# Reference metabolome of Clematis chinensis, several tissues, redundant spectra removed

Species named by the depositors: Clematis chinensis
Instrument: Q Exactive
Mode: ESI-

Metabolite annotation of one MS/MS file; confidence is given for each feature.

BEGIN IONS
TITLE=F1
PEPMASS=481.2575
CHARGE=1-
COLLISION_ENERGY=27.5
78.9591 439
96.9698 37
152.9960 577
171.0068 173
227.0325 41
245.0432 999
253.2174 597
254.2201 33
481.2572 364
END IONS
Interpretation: Fragments are those of a lysophosphatidylglycerol. Mass fits LPG 16:1, C22H43O9P, as [M-H]-.
Annotated peaks: 78.9591 O3P- | 152.9960 C3H6O5P- | 171.0068 C3H8O6P- | 227.0325 C6H12O7P- | 245.0432 C6H14O8P- | 253.2174 C16H29O2- | 481.2572 C22H42O9P- (precursor)

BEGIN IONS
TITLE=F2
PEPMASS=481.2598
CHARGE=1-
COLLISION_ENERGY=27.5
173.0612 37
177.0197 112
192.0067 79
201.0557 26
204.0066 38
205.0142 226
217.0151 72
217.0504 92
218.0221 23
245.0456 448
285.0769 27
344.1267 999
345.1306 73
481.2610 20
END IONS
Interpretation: C29H37O6- fits the precursor and fragments; [M-H]- of C29H38O6. Structure not assigned.
Annotated peaks: 177.0197 C9H5O4- | 217.0504 C12H9O4- | 245.0456 C13H9O5- | 344.1267 C19H20O6-• | 481.2610 C29H37O6- (precursor)

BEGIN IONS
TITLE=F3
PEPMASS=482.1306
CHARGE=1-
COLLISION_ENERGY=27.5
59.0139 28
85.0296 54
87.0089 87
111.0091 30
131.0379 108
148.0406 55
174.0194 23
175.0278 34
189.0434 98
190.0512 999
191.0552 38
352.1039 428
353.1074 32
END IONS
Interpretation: Best ion formula, uncertain: C21H24NO12-. Estimated probability 0.84.
Annotated peaks: 85.0296 C4H5O2- | 87.0089 C3H3O3- | 131.0379 C8H5NO-• | 148.0406 C8H6NO2- | 190.0512 C10H8NO3- | 352.1039 C16H18NO8-

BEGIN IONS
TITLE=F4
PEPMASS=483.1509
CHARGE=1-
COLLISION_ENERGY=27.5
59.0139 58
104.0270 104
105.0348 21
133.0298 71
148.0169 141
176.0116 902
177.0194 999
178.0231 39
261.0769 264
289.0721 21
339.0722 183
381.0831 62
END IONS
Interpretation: Composition C22H27O12-; not identified further. Likely class: Coumarins and derivatives. Estimated probability 0.99.
Annotated peaks: 59.0139 C2H3O2- | 104.0270 C7H4O-• | 133.0298 C8H5O2- | 177.0194 C9H5O4- | 261.0769 C14H13O5- | 339.0722 C15H15O9- | 381.0831 C17H17O10-

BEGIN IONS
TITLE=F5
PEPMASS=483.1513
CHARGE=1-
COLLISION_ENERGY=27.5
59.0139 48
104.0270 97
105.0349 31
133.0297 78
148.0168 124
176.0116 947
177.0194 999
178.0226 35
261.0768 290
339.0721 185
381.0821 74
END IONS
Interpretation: Composition C22H27O12-; not identified further. Likely class: Coumarins and derivatives. Estimated probability 0.99.
Annotated peaks: 59.0139 C2H3O2- | 133.0297 C8H5O2- | 177.0194 C9H5O4- | 261.0768 C14H13O5- | 339.0721 C15H15O9- | 381.0821 C17H17O10-
